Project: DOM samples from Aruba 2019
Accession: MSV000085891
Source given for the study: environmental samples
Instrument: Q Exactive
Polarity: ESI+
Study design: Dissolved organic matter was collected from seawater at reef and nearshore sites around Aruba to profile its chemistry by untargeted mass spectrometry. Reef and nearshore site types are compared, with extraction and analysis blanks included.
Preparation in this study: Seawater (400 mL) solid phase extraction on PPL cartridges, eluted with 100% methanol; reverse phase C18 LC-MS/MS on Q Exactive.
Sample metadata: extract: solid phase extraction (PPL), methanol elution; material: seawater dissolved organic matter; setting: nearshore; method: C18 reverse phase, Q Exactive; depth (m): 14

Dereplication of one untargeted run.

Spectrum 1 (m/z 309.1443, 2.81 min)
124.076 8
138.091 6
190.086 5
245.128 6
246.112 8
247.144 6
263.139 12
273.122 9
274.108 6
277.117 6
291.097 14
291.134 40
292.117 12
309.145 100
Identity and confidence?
The ion is C15H21N2O5+. Estimated probability 0.99.
Peak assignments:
  309.145 C15H21N2O5+ (precursor)
  291.134 C15H19N2O4+
  274.108 C15H16NO4+
  263.139 C14H19N2O3+
  247.144 C14H19N2O2+
  246.112 C14H16NO3+
  190.086 C11H12NO2+
  138.091 C8H12NO+
  124.076 C7H10NO+

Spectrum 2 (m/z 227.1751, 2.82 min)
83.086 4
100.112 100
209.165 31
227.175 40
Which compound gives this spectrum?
The ion is C12H23N2O2+. Estimated probability 1.00.
Peak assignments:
  227.175 C12H23N2O2+ (precursor)
  209.165 C12H21N2O+
  100.112 C6H14N+
  83.086 C6H11+

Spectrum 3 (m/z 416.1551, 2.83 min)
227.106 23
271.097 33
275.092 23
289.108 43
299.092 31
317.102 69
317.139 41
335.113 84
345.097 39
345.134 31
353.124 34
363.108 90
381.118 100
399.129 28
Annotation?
Likely formula C18H22O10 ([M+NH4]+, ion C18H26NO10+). Estimated probability 0.96.
Peak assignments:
  399.129 C18H23O10+
  381.118 C18H21O9+
  363.108 C18H19O8+
  353.124 C17H21O8+
  345.097 C18H17O7+
  335.113 C17H19O7+
  317.102 C17H17O6+
  299.092 C17H15O5+
  289.108 C16H17O5+
  275.092 C15H15O5+
  271.097 C16H15O4+
  227.106 C15H15O2+

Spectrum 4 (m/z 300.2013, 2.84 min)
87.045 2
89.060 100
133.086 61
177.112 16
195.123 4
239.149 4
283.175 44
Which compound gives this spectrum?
[M+NH4]+ of C12H26O7: Hexaethylene glycol, OCCOCCOCCOCCOCCOCCO. Estimated probability 0.95.
Peak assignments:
  283.175 C12H27O7+
  133.086 C6H13O3+ (*CCOCCOCCO)
  89.060 C4H9O2+ (*CCOCCO)
Possible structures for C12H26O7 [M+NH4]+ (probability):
  Hexaethylene glycol, OCCOCCOCCOCCOCCOCCO 0.95
  other 0.05

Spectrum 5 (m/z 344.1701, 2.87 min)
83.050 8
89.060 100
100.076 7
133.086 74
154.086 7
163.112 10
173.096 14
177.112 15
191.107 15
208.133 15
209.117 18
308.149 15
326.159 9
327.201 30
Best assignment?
The ion is C16H26NO7+. Estimated probability 0.98.
Peak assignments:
  326.159 C16H24NO6+
  308.149 C16H22NO5+
  209.117 C12H17O3+
  208.133 C12H18NO2+
  191.107 C12H15O2+
  177.112 C8H17O4+
  173.096 C12H13O+
  163.112 C11H15O+
  154.086 C8H12NO2+
  133.086 C6H13O3+
  89.060 C4H9O2+
  83.050 C5H7O+

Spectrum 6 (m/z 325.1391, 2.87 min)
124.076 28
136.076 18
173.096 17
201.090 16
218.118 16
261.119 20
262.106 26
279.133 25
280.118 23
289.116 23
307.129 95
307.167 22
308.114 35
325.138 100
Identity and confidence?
The ion is C15H21N2O6+. Estimated probability 0.99.
Peak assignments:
  325.138 C15H21N2O6+ (precursor)
  308.114 C15H18NO6+
  307.129 C15H19N2O5+
  280.118 C14H18NO5+
  218.118 C13H16NO2+
  201.090 C13H13O2+
  173.096 C12H13O+
  136.076 C8H10NO+
  124.076 C7H10NO+

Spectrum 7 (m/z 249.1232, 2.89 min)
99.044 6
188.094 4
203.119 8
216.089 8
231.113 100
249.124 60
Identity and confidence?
The ion is C13H17N2O3+. Estimated probability 1.00.
Peak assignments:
  249.124 C13H17N2O3+ (precursor)
  231.113 C13H15N2O2+
  203.119 C12H15N2O+
  99.044 C5H7O2+

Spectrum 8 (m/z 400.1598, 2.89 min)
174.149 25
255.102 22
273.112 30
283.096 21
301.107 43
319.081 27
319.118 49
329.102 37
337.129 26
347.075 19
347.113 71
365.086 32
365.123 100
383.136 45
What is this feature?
The ion is C18H26NO9+. Estimated probability 1.00.
Peak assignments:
  365.123 C18H21O8+
  347.113 C18H19O7+
  337.129 C17H21O7+
  329.102 C18H17O6+
  319.118 C17H19O6+
  319.081 C16H15O7+
  301.107 C17H17O5+
  283.096 C17H15O4+
  273.112 C16H17O4+
  255.102 C16H15O3+
  174.149 C9H20NO2+

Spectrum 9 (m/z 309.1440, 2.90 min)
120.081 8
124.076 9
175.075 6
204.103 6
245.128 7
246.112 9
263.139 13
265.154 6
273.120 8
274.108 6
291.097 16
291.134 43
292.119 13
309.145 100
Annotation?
The ion is C15H21N2O5+. Estimated probability 0.99.
Peak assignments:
  309.145 C15H21N2O5+ (precursor)
  292.119 C15H18NO5+
  291.134 C15H19N2O4+
  274.108 C15H16NO4+
  263.139 C14H19N2O3+
  246.112 C14H16NO3+
  204.103 C12H14NO2+
  175.075 C11H11O2+
  124.076 C7H10NO+
  120.081 C8H10N+

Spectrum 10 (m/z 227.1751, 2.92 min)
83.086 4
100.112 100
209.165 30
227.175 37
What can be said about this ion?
The ion is C12H23N2O2+. Estimated probability 1.00.
Peak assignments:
  227.175 C12H23N2O2+ (precursor)
  209.165 C12H21N2O+
  100.112 C6H14N+
  83.086 C6H11+

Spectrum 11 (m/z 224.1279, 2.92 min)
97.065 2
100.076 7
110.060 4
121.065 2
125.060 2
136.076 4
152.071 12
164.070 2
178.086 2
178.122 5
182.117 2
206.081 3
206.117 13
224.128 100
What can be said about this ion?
The ion is C12H18NO3+. Estimated probability 1.00.
Peak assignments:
  224.128 C12H18NO3+ (precursor)
  206.117 C12H16NO2+
  182.117 C10H16NO2+
  178.122 C11H16NO+
  178.086 C10H12NO2+
  164.070 C9H10NO2+
  152.071 C8H10NO2+
  136.076 C8H10NO+
  125.060 C7H9O2+
  121.065 C8H9O+
  110.060 C6H8NO+
  100.076 C5H10NO+
  97.065 C6H9O+

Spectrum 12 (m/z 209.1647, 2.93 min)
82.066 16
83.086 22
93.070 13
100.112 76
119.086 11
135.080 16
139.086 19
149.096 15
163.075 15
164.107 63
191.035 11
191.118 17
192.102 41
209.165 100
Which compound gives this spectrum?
The ion is C12H21N2O+. Estimated probability 0.96.
Peak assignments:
  209.165 C12H21N2O+ (precursor)
  164.107 C10H14NO+
  149.096 C10H13O+
  139.086 C7H11N2O+
  135.080 C9H11O+
  119.086 C9H11+
  100.112 C6H14N+
  93.070 C7H9+
  83.086 C6H11+
  82.066 C5H8N+

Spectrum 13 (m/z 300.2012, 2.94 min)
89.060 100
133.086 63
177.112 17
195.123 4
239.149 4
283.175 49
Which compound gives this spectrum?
[M+NH4]+ of C12H26O7: Hexaethylene glycol, OCCOCCOCCOCCOCCOCCO. Likely class: Organooxygen compounds. Estimated probability 0.95.
Peak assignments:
  283.175 C12H27O7+
  195.123 C8H19O5+ (*OCCOCCOCCOCCO)
  133.086 C6H13O3+ (*CCOCCOCCO)
  89.060 C4H9O2+ (*CCOCCO)
Possible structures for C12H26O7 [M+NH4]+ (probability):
  Hexaethylene glycol, OCCOCCOCCOCCOCCOCCO 0.95
  other 0.05

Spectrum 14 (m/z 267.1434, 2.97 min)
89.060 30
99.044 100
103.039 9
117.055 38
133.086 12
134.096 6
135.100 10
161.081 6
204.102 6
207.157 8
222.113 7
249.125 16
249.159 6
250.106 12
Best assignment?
Likely formula C11H22O7 ([M+H]+, ion C11H23O7+). Estimated probability 0.94.
Peak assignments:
  161.081 C7H13O4+
  133.086 C6H13O3+
  117.055 C5H9O3+
  103.039 C4H7O3+
  99.044 C5H7O2+
  89.060 C4H9O2+

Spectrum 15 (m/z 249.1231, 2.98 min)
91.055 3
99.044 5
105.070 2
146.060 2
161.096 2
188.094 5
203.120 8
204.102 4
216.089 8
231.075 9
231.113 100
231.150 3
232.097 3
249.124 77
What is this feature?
The ion is C13H17N2O3+. Estimated probability 1.00.
Peak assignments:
  249.124 C13H17N2O3+ (precursor)
  231.113 C13H15N2O2+
  99.044 C5H7O2+

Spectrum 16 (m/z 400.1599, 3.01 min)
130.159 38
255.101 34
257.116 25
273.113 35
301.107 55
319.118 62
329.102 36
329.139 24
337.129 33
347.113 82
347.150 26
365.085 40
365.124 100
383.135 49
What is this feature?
The ion is C18H26NO9+. Estimated probability 1.00.
Peak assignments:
  383.135 C18H23O9+
  365.124 C18H21O8+
  347.113 C18H19O7+
  337.129 C17H21O7+
  329.102 C18H17O6+
  319.118 C17H19O6+
  301.107 C17H17O5+
  273.113 C16H17O4+
  255.101 C16H15O3+

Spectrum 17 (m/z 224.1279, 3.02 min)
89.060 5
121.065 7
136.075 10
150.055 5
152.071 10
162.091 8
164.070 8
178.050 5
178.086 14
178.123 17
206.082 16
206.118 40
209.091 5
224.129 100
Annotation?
The ion is C12H18NO3+. Estimated probability 1.00.
Peak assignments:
  224.129 C12H18NO3+ (precursor)
  206.118 C12H16NO2+
  178.123 C11H16NO+
  178.086 C10H12NO2+
  164.070 C9H10NO2+
  162.091 C10H12NO+
  152.071 C8H10NO2+
  150.055 C8H8NO2+
  136.075 C8H10NO+
  121.065 C8H9O+

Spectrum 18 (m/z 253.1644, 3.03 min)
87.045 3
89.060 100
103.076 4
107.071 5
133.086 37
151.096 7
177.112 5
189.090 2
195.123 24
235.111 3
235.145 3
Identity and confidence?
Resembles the [M+H]+ spectrum of Tetraethyleneglycol monobutyl ether (CCCCOCCOCCOCCOCCO, m/z 251.1853); the precursor differs by +O -CH2. Formula C11H24O6, [M+H]+. The formula is firmer than the structure.
Peak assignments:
  195.123 C8H19O5+
  177.112 C8H17O4+
  151.096 C6H15O4+
  133.086 C6H13O3+
  107.071 C4H11O3+
  103.076 C5H11O2+
  89.060 C4H9O2+
  87.045 C4H7O2+

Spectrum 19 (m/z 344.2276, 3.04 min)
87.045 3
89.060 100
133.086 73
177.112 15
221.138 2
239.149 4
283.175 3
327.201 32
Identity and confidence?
[M+NH4]+ of C14H30O8: heptaethylene glycol, OCCOCCOCCOCCOCCOCCOCCO. Estimated probability 0.96.
Peak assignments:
  327.201 C14H31O8+
  177.112 C8H17O4+ (*CCOCCOCCOCCO)
  133.086 C6H13O3+ (*CCOCCOCCO)
  89.060 C4H9O2+ (*CCOCCO)
Possible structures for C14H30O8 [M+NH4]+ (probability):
  heptaethylene glycol, OCCOCCOCCOCCOCCOCCOCCO 0.96
  other 0.04

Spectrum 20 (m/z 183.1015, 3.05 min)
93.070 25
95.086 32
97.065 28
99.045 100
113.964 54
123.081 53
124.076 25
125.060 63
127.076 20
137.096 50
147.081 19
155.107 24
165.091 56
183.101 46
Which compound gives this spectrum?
The ion is C10H15O3+. Estimated probability 1.00.
Peak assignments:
  183.101 C10H15O3+ (precursor)
  165.091 C10H13O2+
  155.107 C9H15O2+
  147.081 C10H11O+
  137.096 C9H13O+
  127.076 C7H11O2+
  125.060 C7H9O2+
  123.081 C8H11O+
  99.045 C5H7O2+
  97.065 C6H9O+
  95.086 C7H11+
  93.070 C7H9+
